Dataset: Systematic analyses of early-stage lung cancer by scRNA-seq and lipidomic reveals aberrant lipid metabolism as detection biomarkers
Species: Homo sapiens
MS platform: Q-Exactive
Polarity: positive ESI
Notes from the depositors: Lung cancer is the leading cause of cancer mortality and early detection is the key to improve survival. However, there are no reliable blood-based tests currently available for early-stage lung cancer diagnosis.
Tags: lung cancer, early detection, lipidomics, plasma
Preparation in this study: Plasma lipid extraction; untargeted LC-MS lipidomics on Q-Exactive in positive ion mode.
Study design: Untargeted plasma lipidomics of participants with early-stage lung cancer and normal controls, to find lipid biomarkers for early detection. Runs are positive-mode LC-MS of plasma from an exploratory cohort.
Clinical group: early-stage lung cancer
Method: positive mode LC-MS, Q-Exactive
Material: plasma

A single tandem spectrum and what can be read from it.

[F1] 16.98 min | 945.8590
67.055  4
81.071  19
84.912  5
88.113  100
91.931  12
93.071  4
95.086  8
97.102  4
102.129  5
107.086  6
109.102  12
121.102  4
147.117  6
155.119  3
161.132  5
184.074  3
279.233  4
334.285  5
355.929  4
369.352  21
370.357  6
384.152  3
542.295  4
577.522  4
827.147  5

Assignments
F1 (945.8590): Ion formula C59H113N2O6+; adduct and structure open. Another ion of the same compound would help confirm this. (p = 0.94)
